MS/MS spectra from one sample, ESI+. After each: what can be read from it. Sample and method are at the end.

Spectrum(spectrum="S1", precursor=521.3838, precursor_charge="1+", mzs=np.array([55.0551, 67.0550, 79.0550, 81.0342, 81.0706, 83.0862, 95.0861, 193.1225, 211.1330, 521.3843]), intensities=np.array([20, 28, 18, 26, 33, 29, 22, 22, 29, 100]), assignment=["C4H7+", "C5H7+", "C6H7+", "C5H5O+", "C6H9+", "C6H11+", "C7H11+", "C12H17O2+", "C12H19O3+", "C31H53O6+ precursor"])
Call: Ion formula C31H53O6+; adduct and structure open. CE 27.5.

Spectrum(spectrum="S2", precursor=465.1032, precursor_charge="1+", mzs=np.array([85.0292, 137.0235, 153.0185, 229.0498, 303.0503]), intensities=np.array([9, 4, 5, 5, 100]), assignment=["C4H5O2+", "C7H5O3+", "C7H5O4+", "C13H9O4+", "C15H11O7+"])
Call: Neutral formula C21H20O12 ([M+H]+); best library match Hyperoside, SMILES O=c1c(OC2OC(CO)C(O)C(O)C2O)c(-c2ccc(O)c(O)c2)oc2cc(O)cc(O)c12. Alternative with the same formula: Isoquercitroside (O=c1c(OC2OC(C(O)CO)C(O)C2O)c(-c2ccc(O)c(O)c2)oc2cc(O)cc(O)c12). CE 27.5.

Spectrum(spectrum="S3", precursor=523.2756, precursor_charge="1+", mzs=np.array([69.0343, 83.0499, 85.0291, 107.0860, 109.1017, 123.1172, 167.1433, 169.1225, 211.1695, 229.1800]), intensities=np.array([18, 15, 12, 12, 28, 14, 14, 19, 52, 100]), assignment=["C4H5O+", "C5H7O+", "C4H5O2+", "C8H11+", "C8H13+", "C9H15+", "C11H19O+", "C10H17O2+", "C13H23O2+", "C13H25O3+"])
Call: Ion formula C24H43O12+; adduct and structure open. CE 27.5.

Spectrum(spectrum="S4", precursor=469.3318, precursor_charge="1+", mzs=np.array([95.0862, 105.0704, 107.0860, 119.0859, 133.1015, 175.1485, 189.1641, 423.3267, 451.3208, 469.3322]), intensities=np.array([16, 7, 6, 12, 7, 7, 13, 14, 9, 100]), assignment=["C7H11+", "C8H9+", "C8H11+", "C9H11+", "C10H13+", "C13H19+", "C14H21+", "C29H43O2+", "C30H43O3+", "C30H45O4+ precursor"])
Call: Ion formula C30H45O4+; adduct and structure open. CE 27.5.

Spectrum(spectrum="S5", precursor=460.1814, precursor_charge="1+", mzs=np.array([71.0500, 85.0291, 91.0548, 106.0656, 134.0602, 152.0707]), intensities=np.array([5, 8, 9, 9, 100, 22]), assignment=["C4H7O+", "C4H5O2+", "C7H7+", "C7H8N+", "C8H8NO+", "C8H10NO2+"])
Call: Ion formula C20H30NO11+; adduct and structure open. CE 27.5.

Spectrum(spectrum="S6", precursor=489.3577, precursor_charge="1+", mzs=np.array([67.0551, 81.0705, 93.0704, 95.0860, 107.0859, 109.1015, 137.0597, 163.1482, 471.3473, 489.3595]), intensities=np.array([46, 34, 33, 30, 39, 30, 50, 100, 54, 77]), assignment=["C5H7+", "C6H9+", "C7H9+", "C7H11+", "C8H11+", "C8H13+", "C8H9O2+", "C12H19+", "C30H47O4+", "C30H49O5+ precursor"])
Call: Ion formula C30H49O5+; adduct and structure open. CE 27.5.

Spectrum(spectrum="S7", precursor=477.2847, precursor_charge="1+", mzs=np.array([55.0551, 67.0551, 79.0549, 81.0342, 81.0706, 267.1591, 367.2271, 385.2373, 459.2742, 477.2849]), intensities=np.array([44, 42, 46, 44, 35, 42, 34, 50, 100, 57]), assignment=["C4H7+", "C5H7+", "C6H7+", "C5H5O+", "C6H9+", "C15H23O4+", "C24H31O3+", "C24H33O4+", "C27H39O6+", "C27H41O7+ precursor"])
Call: Ion formula C27H41O7+; adduct and structure open. CE 27.5.

Spectrum(spectrum="S8", precursor=501.2313, precursor_charge="1+", mzs=np.array([85.0292, 107.0862, 121.1016, 141.0186, 163.0609, 187.1487, 251.1646, 349.1115, 355.1726, 501.2313]), intensities=np.array([2, 1, 1, 1, 1, 1, 4, 7, 9, 100]), assignment=["C4H5O2+", "C8H11+", "C9H13+", "C6H5O4+", "C6H11O5+", "C14H19+", "C15H23O3+", "C12H22NaO10+", "C16H28NaO7+", "C22H38NaO11+ precursor"])
Call: C22H38NaO11+; most likely C22H38O11 as [M+Na]+. No structure assigned. CE 27.5.

Spectrum(spectrum="S9", precursor=523.2755, precursor_charge="1+", mzs=np.array([69.0343, 83.0498, 85.0290, 109.1016, 123.1171, 127.1119, 167.1433, 169.1226, 211.1694, 229.1800]), intensities=np.array([19, 13, 12, 25, 12, 11, 10, 16, 48, 100]), assignment=["C4H5O+", "C5H7O+", "C4H5O2+", "C8H13+", "C9H15+", "C8H15O+", "C11H19O+", "C10H17O2+", "C13H23O2+", "C13H25O3+"])
Call: Ion formula C24H43O12+; adduct and structure open. CE 27.5.

Spectrum(spectrum="S10", precursor=475.2183, precursor_charge="1+", mzs=np.array([71.0500, 85.0292, 95.0498, 99.0446, 133.1015, 153.0912, 173.1329, 191.1432, 209.1539, 227.1644]), intensities=np.array([7, 12, 88, 38, 18, 40, 9, 11, 100, 27]), assignment=["C4H7O+", "C4H5O2+", "C6H7O+", "C5H7O2+", "C10H13+", "C9H13O2+", "C13H17+", "C13H19O+", "C13H21O2+", "C13H23O3+"])
Call: Ion formula C22H35O11+; adduct and structure open. CE 27.5.

Spectrum(spectrum="S11", precursor=501.1448, precursor_charge="1+", mzs=np.array([61.0293, 73.0293, 85.0290, 91.0395, 95.0133, 97.0288, 127.0391, 141.0183, 145.0496, 163.0602]), intensities=np.array([44, 20, 100, 62, 30, 51, 47, 93, 55, 89]), assignment=["C2H5O2+", "C3H5O2+", "C4H5O2+", "C3H7O3+", "C5H3O2+", "C5H5O2+", "C6H7O3+", "C6H5O4+", "C6H9O4+", "C6H11O5+"])
Call: Ion formula C18H29O16+; adduct and structure open. Likely class: Organooxygen compounds. CE 27.5.

Spectrum(spectrum="S12", precursor=501.1454, precursor_charge="1+", mzs=np.array([61.0293, 73.0293, 85.0291, 91.0396, 95.0134, 97.0290, 127.0393, 141.0184, 145.0497, 163.0603]), intensities=np.array([41, 22, 100, 60, 37, 54, 46, 100, 64, 95]), assignment=["C2H5O2+", "C3H5O2+", "C4H5O2+", "C3H7O3+", "C5H3O2+", "C5H5O2+", "C6H7O3+", "C6H5O4+", "C6H9O4+", "C6H11O5+"])
Call: Ion formula C18H29O16+; adduct and structure open. Likely class: Organooxygen compounds. CE 27.5.

Spectrum(spectrum="S13", precursor=503.2492, precursor_charge="1+", mzs=np.array([69.0344, 85.0292, 107.0862, 121.1017, 137.0967, 149.0963, 151.1119, 165.1277, 191.1433, 209.1539]), intensities=np.array([7, 13, 6, 6, 6, 6, 12, 32, 13, 100]), assignment=["C4H5O+", "C4H5O2+", "C8H11+", "C9H13+", "C9H13O+", "C10H13O+", "C10H15O+", "C11H17O+", "C13H19O+", "C13H21O2+"])
Call: Ion formula C24H39O11+; adduct and structure open. Likely class: Fatty Acyls. CE 27.5.

Spectrum(spectrum="S14", precursor=501.1453, precursor_charge="1+", mzs=np.array([61.0293, 73.0292, 85.0291, 91.0396, 95.0133, 97.0290, 127.0393, 141.0183, 145.0497, 163.0602]), intensities=np.array([48, 23, 99, 70, 36, 52, 45, 100, 63, 94]), assignment=["C2H5O2+", "C3H5O2+", "C4H5O2+", "C3H7O3+", "C5H3O2+", "C5H5O2+", "C6H7O3+", "C6H5O4+", "C6H9O4+", "C6H11O5+"])
Call: Ion formula C18H29O16+; adduct and structure open. Likely class: Organooxygen compounds. CE 27.5.

Spectrum(spectrum="S15", precursor=469.3314, precursor_charge="1+", mzs=np.array([95.0861, 105.0704, 107.0860, 119.0859, 163.1482, 175.1484, 405.3157, 423.3262, 451.3218, 469.3322]), intensities=np.array([36, 31, 39, 58, 35, 29, 30, 51, 41, 100]), assignment=["C7H11+", "C8H9+", "C8H11+", "C9H11+", "C12H19+", "C13H19+", "C29H41O+", "C29H43O2+", "C30H43O3+", "C30H45O4+ precursor"])
Call: C30H45O4+; most likely C30H44O4 as [M+H]+. No structure assigned. Likely class: Prenol lipids. CE 27.5.
Candidates for C30H44O4 [M+H]+, with the chance of each: CC1(C(=O)O)CCC2(C)CCC3(C)C(=C2C1)CC(=O)C1C2(C)CCC(=O)C(C)(C)C2CCC13C (0.08) | CC1(C)CCC23CCC4(C)C(CCC5C6(C)CC(=O)C(=O)C(C)(C)C6CCC54C)C2C1OC3=O (0.03) | something else (0.89)

Spectrum(spectrum="S16", precursor=538.2860, precursor_charge="1+", mzs=np.array([69.0343, 85.0291, 107.0860, 109.1017, 121.1015, 151.1118, 163.1481, 191.1432, 209.1538, 227.1643]), intensities=np.array([8, 12, 9, 9, 9, 9, 8, 29, 18, 100]), assignment=["C4H5O+", "C4H5O2+", "C8H11+", "C8H13+", "C9H13+", "C10H15O+", "C12H19+", "C13H19O+", "C13H21O2+", "C13H23O3+"])
Call: C24H44NO12+; most likely C24H40O12 as [M+NH4]+. No structure assigned. CE 27.5.

Spectrum(spectrum="S17", precursor=501.1452, precursor_charge="1+", mzs=np.array([61.0293, 73.0292, 85.0291, 91.0397, 95.0135, 97.0290, 127.0394, 141.0184, 145.0496, 163.0602]), intensities=np.array([42, 22, 94, 60, 24, 48, 34, 100, 46, 79]), assignment=["C2H5O2+", "C3H5O2+", "C4H5O2+", "C3H7O3+", "C5H3O2+", "C5H5O2+", "C6H7O3+", "C6H5O4+", "C6H9O4+", "C6H11O5+"])
Call: Ion formula C18H29O16+; adduct and structure open. CE 27.5.

Spectrum(spectrum="S18", precursor=521.2595, precursor_charge="1+", mzs=np.array([83.0498, 107.0859, 109.1017, 121.1016, 151.1120, 167.1432, 169.1225, 191.1432, 209.1538, 227.1643]), intensities=np.array([28, 29, 28, 20, 32, 23, 33, 28, 96, 100]), assignment=["C5H7O+", "C8H11+", "C8H13+", "C9H13+", "C10H15O+", "C11H19O+", "C10H17O2+", "C13H19O+", "C13H21O2+", "C13H23O3+"])
Call: Ion formula C24H41O12+; adduct and structure open. CE 27.5.

Spectrum(spectrum="S19", precursor=501.1450, precursor_charge="1+", mzs=np.array([61.0293, 73.0291, 85.0291, 91.0396, 95.0134, 97.0289, 127.0392, 141.0184, 145.0495, 163.0602]), intensities=np.array([41, 21, 100, 53, 29, 46, 46, 100, 58, 87]), assignment=["C2H5O2+", "C3H5O2+", "C4H5O2+", "C3H7O3+", "C5H3O2+", "C5H5O2+", "C6H7O3+", "C6H5O4+", "C6H9O4+", "C6H11O5+"])
Call: Ion formula C18H29O16+; adduct and structure open. Likely class: Organooxygen compounds. CE 27.5.

Spectrum(spectrum="S20", precursor=501.1449, precursor_charge="1+", mzs=np.array([61.0293, 73.0290, 85.0291, 91.0396, 95.0133, 97.0289, 127.0392, 141.0183, 145.0496, 163.0602]), intensities=np.array([46, 21, 100, 58, 32, 47, 44, 98, 53, 91]), assignment=["C2H5O2+", "C3H5O2+", "C4H5O2+", "C3H7O3+", "C5H3O2+", "C5H5O2+", "C6H7O3+", "C6H5O4+", "C6H9O4+", "C6H11O5+"])
Call: Ion formula C18H29O16+; adduct and structure open. CE 27.5.

Spectrum(spectrum="S21", precursor=460.1820, precursor_charge="1+", mzs=np.array([69.0344, 81.0343, 85.0292, 97.0290, 107.0497, 109.0290, 127.0394, 145.0497, 163.0756, 195.1019]), intensities=np.array([26, 24, 66, 24, 29, 25, 46, 24, 33, 100]), assignment=["C4H5O+", "C5H5O+", "C4H5O2+", "C5H5O2+", "C7H7O+", "C6H5O2+", "C6H7O3+", "C6H9O4+", "C10H11O2+", "C11H15O3+"])
Call: C20H30NO11+; most likely C20H26O11 as [M+NH4]+. No structure assigned. CE 27.5.
Candidates for C20H26O11 [M+NH4]+, with the chance of each: C=CCc1cc(OC)c(OC2OC(COC(=O)CC(=O)O)C(O)C(O)C2O)c(OC)c1 (in silico) (0.11) | something else (0.89)

Spectrum(spectrum="S22", precursor=460.1815, precursor_charge="1+", mzs=np.array([69.0343, 81.0342, 85.0291, 87.0083, 97.0289, 105.0187, 109.0288, 127.0392, 145.0496, 195.1017]), intensities=np.array([25, 27, 71, 28, 27, 27, 30, 53, 26, 100]), assignment=["C4H5O+", "C5H5O+", "C4H5O2+", "C3H3O3+", "C5H5O2+", "C3H5O4+", "C6H5O2+", "C6H7O3+", "C6H9O4+", "C11H15O3+"])
Call: C20H30NO11+; most likely C20H26O11 as [M+NH4]+. No structure assigned. CE 27.5.
Candidates for C20H26O11 [M+NH4]+, with the chance of each: C=CCc1cc(OC)c(OC2OC(COC(=O)CC(=O)O)C(O)C(O)C2O)c(OC)c1 (in silico) (0.11) | something else (0.89)

Spectrum(spectrum="S23", precursor=540.3018, precursor_charge="1+", mzs=np.array([81.0706, 93.0703, 95.0861, 107.0858, 109.1015, 167.1432, 175.1485, 193.1586, 211.1693, 229.1797]), intensities=np.array([11, 11, 32, 11, 15, 13, 10, 18, 100, 34]), assignment=["C6H9+", "C7H9+", "C7H11+", "C8H11+", "C8H13+", "C11H19O+", "C13H19+", "C13H21O+", "C13H23O2+", "C13H25O3+"])
Call: C24H46NO12+; most likely C24H42O12 as [M+NH4]+. No structure assigned. CE 27.5.
Candidates for C24H42O12 [M+NH4]+, with the chance of each: CC1CCC2(O1)C(C)(C)CC(OC1OC(COC3OCC(O)(CO)C3O)C(O)C(O)C1O)CC2(C)O (0.10) | something else (0.90)

Spectrum(spectrum="S24", precursor=501.1449, precursor_charge="1+", mzs=np.array([61.0293, 73.0292, 85.0291, 91.0395, 95.0134, 97.0289, 127.0393, 141.0183, 145.0496, 163.0602]), intensities=np.array([48, 23, 100, 53, 32, 45, 42, 100, 65, 79]), assignment=["C2H5O2+", "C3H5O2+", "C4H5O2+", "C3H7O3+", "C5H3O2+", "C5H5O2+", "C6H7O3+", "C6H5O4+", "C6H9O4+", "C6H11O5+"])
Call: Ion formula C18H29O16+; adduct and structure open. CE 27.5.

Spectrum(spectrum="S25", precursor=503.2489, precursor_charge="1+", mzs=np.array([69.0343, 85.0290, 107.0861, 121.1013, 133.1014, 137.0963, 151.1119, 165.1276, 191.1429, 209.1537]), intensities=np.array([6, 11, 6, 7, 9, 6, 12, 27, 17, 100]), assignment=["C4H5O+", "C4H5O2+", "C8H11+", "C9H13+", "C10H13+", "C9H13O+", "C10H15O+", "C11H17O+", "C13H19O+", "C13H21O2+"])
Call: Ion formula C24H39O11+; adduct and structure open. CE 27.5.

Spectrum(spectrum="S26", precursor=521.2595, precursor_charge="1+", mzs=np.array([69.0342, 107.0860, 121.1019, 125.0963, 149.0963, 151.1120, 153.0912, 191.1431, 209.1538, 227.1646]), intensities=np.array([8, 11, 8, 40, 51, 11, 12, 23, 100, 28]), assignment=["C4H5O+", "C8H11+", "C9H13+", "C8H13O+", "C10H13O+", "C10H15O+", "C9H13O2+", "C13H19O+", "C13H21O2+", "C13H23O3+"])
Call: Ion formula C24H41O12+; adduct and structure open. CE 27.5.

Spectrum(spectrum="S27", precursor=475.2176, precursor_charge="1+", mzs=np.array([85.0291, 107.0860, 109.1016, 121.1015, 149.1327, 151.1119, 167.1069, 191.1432, 209.1538, 227.1644]), intensities=np.array([29, 49, 34, 45, 21, 33, 25, 57, 65, 100]), assignment=["C4H5O2+", "C8H11+", "C8H13+", "C9H13+", "C11H17+", "C10H15O+", "C10H15O2+", "C13H19O+", "C13H21O2+", "C13H23O3+"])
Call: Ion formula C22H35O11+; adduct and structure open. CE 27.5.

Spectrum(spectrum="S28", precursor=463.3054, precursor_charge="1+", mzs=np.array([67.0551, 69.0707, 79.0549, 81.0705, 91.0548, 93.0704, 95.0861, 107.0860, 149.1325, 463.3091]), intensities=np.array([84, 31, 57, 100, 30, 81, 25, 46, 46, 99]), assignment=["C5H7+", "C5H9+", "C6H7+", "C6H9+", "C7H7+", "C7H9+", "C7H11+", "C8H11+", "C11H17+", "C27H43O6+ precursor"])
Call: Ion formula C27H43O6+; adduct and structure open. CE 27.5.

Spectrum(spectrum="S29", precursor=521.2600, precursor_charge="1+", mzs=np.array([85.0291, 95.0498, 99.0447, 109.1017, 133.1014, 153.0911, 173.1329, 191.1434, 209.1539, 227.1642]), intensities=np.array([22, 58, 18, 17, 49, 29, 19, 42, 100, 27]), assignment=["C4H5O2+", "C6H7O+", "C5H7O2+", "C8H13+", "C10H13+", "C9H13O2+", "C13H17+", "C13H19O+", "C13H21O2+", "C13H23O3+"])
Call: C24H41O12+; most likely C24H40O12 as [M+H]+. No structure assigned. CE 27.5.

Spectrum(spectrum="S30", precursor=465.1032, precursor_charge="1+", mzs=np.array([73.0292, 85.0291, 107.0860, 135.1168, 153.0182, 153.1275, 229.0494, 285.0866, 303.0500]), intensities=np.array([21, 7, 3, 4, 4, 10, 4, 4, 100]), assignment=["C3H5O2+", "C4H5O2+", "", "", "C7H5O4+", "", "C13H9O4+", "", "C15H11O7+"])
Call: C21H20O12, [M+H]+: Hyperoside or an isomer (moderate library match). O=c1c(OC2OC(CO)C(O)C(O)C2O)c(-c2ccc(O)c(O)c2)oc2cc(O)cc(O)c12 Ambiguous: Isoquercitroside (O=c1c(OC2OC(C(O)CO)C(O)C2O)c(-c2ccc(O)c(O)c2)oc2cc(O)cc(O)c12) fits too. CE 27.5.

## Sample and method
Source given for the study: Camellia sinensis
Mass spectrometer: Q Exactive
Data set: Reference metabolome of Camellia sinensis, several tissues, redundant spectra removed
